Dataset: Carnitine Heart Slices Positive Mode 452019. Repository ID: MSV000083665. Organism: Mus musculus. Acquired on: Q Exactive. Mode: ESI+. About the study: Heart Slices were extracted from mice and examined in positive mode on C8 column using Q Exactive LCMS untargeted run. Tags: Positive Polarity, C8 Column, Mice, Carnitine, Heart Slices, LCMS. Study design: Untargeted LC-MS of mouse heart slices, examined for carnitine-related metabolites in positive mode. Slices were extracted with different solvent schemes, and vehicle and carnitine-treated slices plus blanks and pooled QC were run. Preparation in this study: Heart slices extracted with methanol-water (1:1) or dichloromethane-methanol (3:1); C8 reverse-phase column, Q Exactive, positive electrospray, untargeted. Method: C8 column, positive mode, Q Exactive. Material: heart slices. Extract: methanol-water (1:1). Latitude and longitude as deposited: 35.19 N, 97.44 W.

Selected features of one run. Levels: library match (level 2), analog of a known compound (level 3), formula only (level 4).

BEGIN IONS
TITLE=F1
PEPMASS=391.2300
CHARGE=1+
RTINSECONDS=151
69.0454 4
71.0861 3
149.0233 25 C8H5O3+
177.0883 100
178.0924 7
207.0989 41
208.1022 3
283.1510 34
284.1536 5
END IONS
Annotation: C15H30N6O6, seen as [M+H]+; assigned to Hexa(methoxymethyl)melamine, COCN(COC)c1nc(N(COC)COC)nc(N(COC)COC)n1. (p = 0.91).
Structure candidates for C15H30N6O6 [M+H]+, most likely first: Hexa(methoxymethyl)melamine, COCN(COC)c1nc(N(COC)COC)nc(N(COC)COC)n1 91% | other 9%

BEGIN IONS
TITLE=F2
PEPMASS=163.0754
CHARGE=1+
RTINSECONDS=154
80.9456 8
91.0546 4 C7H7+ (loss of C3H4O2)
93.0703 3
105.0338 100 C7H5O+ (loss of C3H6O)
105.0701 4 C8H9+ (loss of C2H2O2)
106.0371 8
116.9663 4
117.0700 3
139.9821 16
140.0298 5
163.0751 22 C10H11O2+ (precursor)
END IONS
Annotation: Ion formula C10H11O2+; adduct and structure open. (p = 1.00).
Structure candidates for C10H10O2 [M+H]+, most likely first: Allyl benzoate, C=CCOC(=O)c1ccccc1 29% | Benzoylacetone, CC(=O)CC(=O)c1ccccc1 17% | other 54%

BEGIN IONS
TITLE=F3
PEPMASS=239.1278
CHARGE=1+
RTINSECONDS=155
55.0550 14 C4H7+
57.0706 16 C4H9+
59.0498 67 C3H7O+
67.0548 25 C5H7+
69.0705 19 C5H9+
79.0548 17 C6H7+
81.0704 32 C6H9+
91.0546 14 C7H7+
93.0703 19 C7H9+
95.0859 30 C7H11+
105.0338 100 C7H5O+
109.1014 14 C8H13+
121.1012 12 C9H13+
163.0751 76 C10H11O2+ (loss of C3H8O2)
END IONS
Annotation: C13H19O4+; most likely C13H18O4 as [M+H]+. No structure assigned. (p = 0.97)

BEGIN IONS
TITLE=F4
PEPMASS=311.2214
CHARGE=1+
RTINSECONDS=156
55.0550 47 C4H7+
57.0706 39 C4H9+
67.0548 59 C5H7+
71.0861 52 C5H11+
79.0548 35 C6H7+
81.0704 77 C6H9+
91.0546 36 C7H7+
93.0703 36 C7H9+
95.0859 47 C7H11+
152.0705 84
180.0655 99
274.0917 35
293.2107 100 C18H29O3+ (loss of H2O)
311.2205 35 C18H31O4+ (precursor)
END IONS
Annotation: Ion formula C18H31O4+; adduct and structure open. (p = 1.00)

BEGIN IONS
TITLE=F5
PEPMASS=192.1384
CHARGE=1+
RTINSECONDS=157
57.0706 13 C4H9+
67.0548 11 C5H7+
81.0703 13 C6H9+
91.0546 15 C7H7+
93.0702 11 C7H9+ (loss of C5H9NO)
95.0859 13 C7H11+ (loss of C5H7NO)
105.0702 13 C8H9+ (loss of C4H9NO)
119.0493 100 C8H7O+ (loss of C4H11N)
119.0856 11 C9H11+ (loss of C3H7NO)
133.1012 13 C10H13+ (loss of C2H5NO)
135.0441 19
167.9769 14
175.1481 13
192.1381 68 C12H18NO+ (precursor)
END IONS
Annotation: Ion formula C12H18NO+; adduct and structure open. (p = 1.00)

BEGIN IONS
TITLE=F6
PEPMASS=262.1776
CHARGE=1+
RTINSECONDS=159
55.0549 11 C4H7+
57.0705 10 C4H9+
67.0549 17 C5H7+
69.0704 10 C5H9+
79.0548 18 C6H7+
81.0704 20 C6H9+
91.0546 21 C7H7+
93.0703 18 C7H9+
95.0496 9 C6H7O+
95.0859 13 C7H11+
105.0701 18 C8H9+
107.0857 12 C8H11+
119.0856 10 C9H11+
262.1772 100 C14H25NNaO2+ (precursor)
END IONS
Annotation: Ion formula C14H25NNaO2+; adduct and structure open. Another ion of the same compound would help confirm this. (p = 0.95)

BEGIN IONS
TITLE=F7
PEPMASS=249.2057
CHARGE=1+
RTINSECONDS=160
55.0550 8 C4H7+
57.0707 23 C4H9+
59.0499 100 C3H7O+
67.0549 13 C5H7+
79.0548 12 C6H7+
81.0704 17 C6H9+
91.0548 12 C7H7+
93.0704 12 C7H9+
95.0859 12 C7H11+
105.0702 9 C8H9+
107.0859 8 C8H11+
109.0653 7 C7H9O+
119.0860 7 C9H11+
124.0871 30
END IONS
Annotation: C13H29O4+; most likely C13H28O4 as [M+H]+. No structure assigned. Likely class: Organooxygen compounds. (p = 0.97)

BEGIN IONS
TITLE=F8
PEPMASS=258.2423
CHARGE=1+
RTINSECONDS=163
55.0550 10 C4H7+
57.0706 53 C4H9+
58.0659 13 C3H8N+
62.0607 100 C2H8NO+
67.0549 11 C5H7+
69.0704 13 C5H9+
71.0861 27 C5H11+
81.0704 12 C6H9+
85.1017 10 C6H13+
88.0761 30 C4H10NO+
95.0859 14 C7H11+
241.2159 66 C15H29O2+ (loss of NH3)
256.2631 32
258.2424 33 C15H32NO2+ (precursor)
END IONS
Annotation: NAE 13:0, C15H31NO2, [M+H]+; N-acylethanolamine by its class-specific fragments. Branching and the place of the chain on the backbone are not determined.

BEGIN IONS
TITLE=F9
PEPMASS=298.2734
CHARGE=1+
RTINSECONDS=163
55.0550 59 C4H7+
57.0706 56 C4H9+
67.0549 83 C5H7+
69.0705 63 C5H9+
71.0861 44 C5H11+
79.0548 65 C6H7+
81.0704 100 C6H9+
83.0860 47 C6H11+
93.0702 49 C7H9+
95.0859 98 C7H11+
107.0857 41 C8H11+
109.1014 47 C8H13+
279.2312 52
280.2626 65
END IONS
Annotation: Ion formula C18H36NO2+; adduct and structure open. (p = 1.00)

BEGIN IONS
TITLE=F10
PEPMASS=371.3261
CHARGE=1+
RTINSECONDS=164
57.0706 11 C4H9+
67.0548 6 C5H7+
69.0705 5 C5H9+
71.0861 8 C5H11+
81.0704 9 C6H9+
85.0288 6
85.1017 4 C6H13+
86.0969 4
95.0859 9 C7H11+
109.1014 5 C8H13+
184.0734 8
268.2631 100 C17H34NO+
269.2665 18
329.1544 7
END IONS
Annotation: Tentative: Myristamidopropyl betaine (C21H43N2O3, [M]+), CCCCCCCCCCCCCC(=O)NCCC[N+](C)(C)CC(=O)O, or a close isomer. Chain isomers are possible.

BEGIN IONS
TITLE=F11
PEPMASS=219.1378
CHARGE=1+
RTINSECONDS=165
53.0393 4 C4H5+
55.0550 20 C4H7+
57.0706 6 C4H9+
67.0549 4 C5H7+
69.0705 9 C5H9+
79.0547 4 C6H7+
91.0548 4 C7H7+
93.0703 4 C7H9+
95.0495 4 C6H7O+
97.1015 21 C7H13+
105.0338 100 C7H5O+
105.0699 5 C8H9+
106.0371 7
219.1380 7 C14H19O2+ (precursor)
END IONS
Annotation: Ion formula C14H19O2+; adduct and structure open. Likely class: Benzene and substituted derivatives. (p = 0.99)

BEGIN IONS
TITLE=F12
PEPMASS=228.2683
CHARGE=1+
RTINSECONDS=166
55.0550 14 C4H7+
57.0706 67 C4H9+
67.0549 21
69.0705 13 C5H9+
71.0861 43 C5H11+
81.0704 20
83.0861 12 C6H11+
85.1016 22 C6H13+
93.0703 8
95.0859 31
109.1014 18
175.1481 13
193.1590 8
228.2684 100 C15H34N+ (precursor)
END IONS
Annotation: Ion formula C15H34N+; adduct and structure open. (p = 1.00)

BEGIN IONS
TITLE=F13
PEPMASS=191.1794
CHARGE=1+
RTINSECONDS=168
55.0550 12 C4H7+
57.0706 14 C4H9+
69.0705 12 C5H9+
83.0860 22 C6H11+
91.0547 18 C7H7+
93.0703 23 C7H9+ (loss of C7H14)
105.0702 15 C8H9+ (loss of C6H14)
107.0858 39 C8H11+ (loss of C6H12)
119.0857 27 C9H11+ (loss of C5H12)
121.1013 32 C9H13+ (loss of C5H10)
133.1012 11 C10H13+ (loss of C4H10)
135.1169 100 C10H15+ (loss of C4H8)
149.1324 13 C11H17+ (loss of C3H6)
191.1793 28 C14H23+ (precursor)
END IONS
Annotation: Ion formula C14H23+; adduct and structure open. (p = 1.00)

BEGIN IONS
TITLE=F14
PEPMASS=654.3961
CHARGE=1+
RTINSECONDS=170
60.0814 7 C3H10N+
71.0735 3
86.0968 35 C5H12N+
98.9844 3
104.1073 5 C5H14NO+
124.9999 22 C2H6O4P+
184.0732 100 C5H15NO4P+
185.0769 6
618.3748 4
END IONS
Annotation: Ion formula C31H61NO11P+; adduct and structure open. Another ion of the same compound would help confirm this. (p = 0.91)

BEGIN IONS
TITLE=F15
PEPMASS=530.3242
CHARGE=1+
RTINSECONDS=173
62.0607 14 C2H8NO+
67.0549 34 C5H7+
69.0705 14 C5H9+
79.0548 25 C6H7+
81.0704 30 C6H9+
91.0546 28 C7H7+
93.0703 27 C7H9+
95.0859 21 C7H11+
105.0702 15 C8H9+
184.0732 18 C5H15NO4P+
387.2882 18
388.2917 17
389.3047 100 C25H41O3+
390.3083 26
END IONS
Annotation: Ion formula C27H49NO7P+; adduct and structure open. (p = 1.00)

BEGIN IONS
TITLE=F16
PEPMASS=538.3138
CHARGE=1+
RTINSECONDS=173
57.0342 8 C3H5O+
57.0706 22 C4H9+
71.0861 17 C5H11+
81.0704 10 C6H9+
85.0289 58 C4H5O2+
85.1016 8 C6H13+
86.0969 15 C5H12N+
95.0859 11 C7H11+
104.1073 15 C5H14NO+
124.9998 8 C2H6O4P+
184.0733 33 C5H15NO4P+
364.2604 13 C18H39NO4P+
397.2942 100 C23H41O5+
398.2978 25
END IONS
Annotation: Ion formula C25H49NO9P+; adduct and structure open. (p = 0.95)

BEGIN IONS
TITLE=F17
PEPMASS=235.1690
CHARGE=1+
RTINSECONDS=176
55.0550 8 C4H7+
57.0706 45 C4H9+
67.0549 11 C5H7+
69.0706 6 C5H9+
81.0704 12 C6H9+
91.0546 7 C7H7+
93.0703 10 C7H9+
95.0859 13 C7H11+
107.0858 7 C8H11+
119.0855 6 C9H11+
121.1012 7 C9H13+
179.1067 24 C11H15O2+ (loss of C4H8)
193.9303 8
235.1691 100 C15H23O2+ (precursor)
END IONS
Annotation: C15H23O2+; most likely C15H22O2 as [M+H]+. No structure assigned. (p = 0.94).
Structure candidates for C15H22O2 [M+H]+, most likely first: 3,5-Ditert-butyl-4-hydroxybenzaldehyde, CC(C)(C)c1cc(C=O)cc(C(C)(C)C)c1O 11% | 3,5-Di-tert-butylsalicylaldehyde, CC(C)(C)c1cc(C=O)c(O)c(C(C)(C)C)c1 11% | 3,5-Di-tert-butylbenzoic acid, CC(C)(C)c1cc(C(=O)O)cc(C(C)(C)C)c1 4% | other 74%

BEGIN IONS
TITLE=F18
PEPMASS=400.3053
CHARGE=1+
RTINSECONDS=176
57.0706 89 C4H9+
85.0289 55 C4H5O2+
86.0969 35 C5H12N+
89.0601 33
93.0703 18 C7H9+
121.0650 45 C8H9O+
125.0000 19
137.0458 34 C4H9O5+
165.0911 21 C10H13O2+
184.0733 73 C9H12O4+•
199.0731 26
271.1537 100 C14H23O5+
283.2630 21 C18H35O2+
296.2942 28 C19H38NO+
END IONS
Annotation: [M+H]+ of CAR 15:1;O, C22H41NO5 (rule-based lipid annotation).

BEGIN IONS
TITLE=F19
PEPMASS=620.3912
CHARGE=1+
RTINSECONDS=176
60.0815 7 C3H10N+
71.0735 3
86.0969 34 C5H12N+
98.9845 3
124.9999 21 C2H6O4P+
184.0733 100 C5H15NO4P+
620.3922 4 C31H59NO9P+ (precursor)
END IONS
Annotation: Ion formula C31H59NO9P+; adduct and structure open. (p = 0.99)

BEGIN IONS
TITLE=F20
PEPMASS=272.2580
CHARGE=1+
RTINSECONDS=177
57.0706 48 C4H9+
62.0607 32 C2H8NO+
69.0705 7 C5H9+
71.0861 24 C5H11+
72.0450 24 C3H6NO+
81.0704 9 C6H9+
85.1016 11 C6H13+
90.0554 22 C3H8NO2+
121.0285 20
167.0338 9
244.2632 47 C15H34NO+ (loss of CO)
245.2667 8
254.2473 21 C16H32NO+ (loss of H2O)
272.2581 100 C16H34NO2+ (precursor)
END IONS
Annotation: Fragments are those of a N-acylethanolamine. Mass fits NAE 14:0, C16H33NO2, as [M+H]+. Branching and the place of the chain on the backbone are not determined.

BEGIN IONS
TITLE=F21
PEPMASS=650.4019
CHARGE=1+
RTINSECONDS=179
60.0815 6 C3H10N+
71.0735 3
86.0968 32 C5H12N+
124.9999 21 C2H6O4P+
184.0732 100 C5H15NO4P+
185.0767 4
END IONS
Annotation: [M]+ of PC 24:2;O2, C32H61NO10P. (p = 0.95)

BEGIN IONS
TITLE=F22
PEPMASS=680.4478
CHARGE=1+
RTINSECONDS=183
60.0815 6 C3H10N+
86.0969 32 C5H12N+
98.9845 4
124.9999 21 C2H6O4P+
184.0732 100 C5H15NO4P+
185.0768 6
END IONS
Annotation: Ion formula C34H67NO10P+; adduct and structure open. (p = 0.99)

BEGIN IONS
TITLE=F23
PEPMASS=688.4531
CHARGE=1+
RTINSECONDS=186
60.0815 7
71.0736 4
86.0969 36 C5H12N+
98.9845 3
104.1073 3 C5H14NO+
124.9999 22 C2H6O4P+
184.0733 100 C5H15NO4P+
185.0769 5
END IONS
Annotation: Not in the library, but it fragments like PC 28:3;O3 offset by -31.9898 = -O2. (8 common, 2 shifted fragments) Ion C36H67NO9P+, neutral C36H66NO9P. Most simply two oxygens fewer, position undetermined. Treat the relationship as a lead only.

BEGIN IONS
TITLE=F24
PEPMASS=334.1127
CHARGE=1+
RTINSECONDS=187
57.0706 25 C4H9+
60.0451 40 C2H6NO+
95.0495 21 C6H7O+
121.0286 71 C7H5O2+
123.0441 21 C7H7O2+
151.0389 31 C8H7O3+
167.0340 38 C8H7O4+
179.0339 33 C9H7O4+
196.0603 24 C9H10NO4+
197.0446 26 C9H9O5+
214.0708 24 C9H12NO5+
274.0916 100 C11H16NO7+ (loss of C2H4O2)
332.3145 40
334.1134 36 C13H20NO9+ (precursor)
END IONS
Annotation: Ion formula C13H20NO9+; adduct and structure open. (p = 0.99)

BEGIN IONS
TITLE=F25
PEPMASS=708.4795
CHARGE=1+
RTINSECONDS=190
60.0815 7 C3H10N+
70.0658 3
71.0736 3
86.0969 35 C5H12N+
98.9846 4
124.9999 21 C2H6O4P+
184.0733 100 C5H15NO4P+
185.0769 8
END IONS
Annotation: Ion formula C36H71NO10P+; adduct and structure open. (p = 0.97)

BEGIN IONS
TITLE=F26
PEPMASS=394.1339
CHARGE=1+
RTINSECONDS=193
60.0451 26 C2H6NO+
79.0548 29 C6H7+
86.0970 36 C5H12N+
149.0233 35 C8H5O3+
150.0550 37 C8H8NO2+
151.0389 60 C8H7O3+
178.0499 36 C9H8NO3+
179.0338 84 C9H7O4+
182.0446 30 C8H8NO4+
184.0735 100 C9H12O4+•
196.0605 36 C9H10NO4+
264.2683 34
316.1022 91 C13H18NO8+ (loss of C2H6O3)
376.1231 48 C15H22NO10+ (loss of H2O)
END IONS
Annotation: Precursor ion composition C15H24NO11+; no structure assigned.

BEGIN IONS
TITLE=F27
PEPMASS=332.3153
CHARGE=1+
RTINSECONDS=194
56.0502 10 C3H6N+
57.0706 14 C4H9+
58.0659 8 C3H8N+
70.0658 4 C4H8N+
71.0862 8 C5H11+
74.0606 11 C3H8NO+
88.0761 29 C4H10NO+
118.0864 5 C5H12NO2+
122.0813 11 C4H12NO3+
137.0458 5
270.2789 10 C17H36NO+ (loss of C2H6O2)
274.0917 6
284.2944 15 C18H38NO+ (loss of CH4O2)
332.3156 100 C19H42NO3+ (precursor)
END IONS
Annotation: Level 4: C19H42NO3+.

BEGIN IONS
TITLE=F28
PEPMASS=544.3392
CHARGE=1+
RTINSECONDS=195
60.0815 12 C3H10N+
67.0549 3
71.0735 5
86.0969 44 C5H12N+
98.9845 4 H4O4P+
104.1073 64 C5H14NO+
105.1105 3
125.0000 26 C2H6O4P+
184.0733 100 C5H15NO4P+
185.0771 5
526.3305 3
544.3400 15 C28H51NO7P+ (precursor)
END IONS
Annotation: Lipid: LPC 20:4 (C28H50NO7P, [M+H]+). The chain is known only by its carbons and double bonds.

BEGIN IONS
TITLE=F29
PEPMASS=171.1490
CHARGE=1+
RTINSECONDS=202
55.0550 21 C4H7+
57.0705 3
67.0549 3
69.0706 6 C5H9+
72.0450 90 C3H6NO+ (loss of C6H13N)
83.0861 25 C6H11+ (loss of C3H8N2O)
84.0448 7 C4H6NO+ (loss of C5H13N)
89.0714 84 C3H9N2O+ (loss of C6H10)
92.0499 48 C6H6N+ (loss of C3H13NO)
93.0577 60 C6H7N+•
95.0859 3
109.1015 4 C8H13+ (loss of CH6N2O)
153.0689 3
171.1492 100 C9H19N2O+ (precursor)
END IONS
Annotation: C9H19N2O+; most likely C9H18N2O as [M+H]+. No structure assigned. (p = 0.90).
Structure candidates for C9H18N2O [M+H]+, most likely first: 3-Cyclohexyl-1,1-dimethylurea, CN(C)C(=O)NC1CCCCC1 36% | other 64%

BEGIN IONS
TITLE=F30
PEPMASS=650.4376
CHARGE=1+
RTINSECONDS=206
57.0706 9 C4H9+
60.0815 7 C3H10N+
67.0549 10 C5H7+
71.0861 5 C5H11+
79.0548 7 C6H7+
81.0704 9 C6H9+
86.0969 33 C5H12N+
91.0546 10 C7H7+
93.0703 6 C7H9+
95.0859 8 C7H11+
124.9999 21 C2H6O4P+
184.0733 100 C5H15NO4P+
185.0768 5
264.2681 6 C18H34N+
END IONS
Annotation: Ion formula C33H65NO9P+; adduct and structure open. (p = 0.92)

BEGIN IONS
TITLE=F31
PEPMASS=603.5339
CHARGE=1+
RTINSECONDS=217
55.0550 30 C4H7+
57.0706 55 C4H9+
67.0548 86 C5H7+
69.0704 34 C5H9+
71.0861 39 C5H11+
79.0547 26 C6H7+
81.0703 92 C6H9+
83.0860 29 C6H11+
93.0702 26 C7H9+
95.0859 79 C7H11+
109.1013 30 C8H13+
184.0733 19 C9H12O4+•
264.2677 23
603.5342 100 C39H71O4+ (precursor)
END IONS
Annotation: C39H71O4+; most likely C39H72O5 as [M+H-H2O]+. No structure assigned. Likely class: Glycerolipids. (p = 0.91)

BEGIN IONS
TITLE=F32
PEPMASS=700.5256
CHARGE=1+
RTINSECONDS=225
55.0549 23 C4H7+
57.0705 19 C4H9+
67.0548 42 C5H7+
69.0705 31 C5H9+
79.0547 18 C6H7+
81.0704 46 C6H9+
83.0860 16 C6H11+
86.0969 37 C5H12N+
95.0859 39 C7H11+
124.9997 26 C2H6O4P+
184.0732 100 C5H15NO4P+
337.2730 98 C21H37O3+
338.2764 19
364.2604 31 C18H39NO4P+
END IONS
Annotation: Ion formula C39H75NO7P+; adduct and structure open. (p = 1.00)

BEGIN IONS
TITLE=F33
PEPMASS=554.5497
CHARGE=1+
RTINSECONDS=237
57.0706 27 C4H9+
67.0549 7 C5H7+
70.0658 18
71.0862 16 C5H11+
81.0703 8 C6H9+
85.1017 8 C6H13+
88.0763 26
102.0916 16
270.2787 37 C17H36NO+
283.2634 13 C18H35O2+
298.3101 14 C19H40NO+
311.2942 46 C20H39O2+
312.2966 7
554.5506 100 C35H72NO3+ (precursor)
END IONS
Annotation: Ion formula C35H72NO3+; adduct and structure open. (p = 0.99)
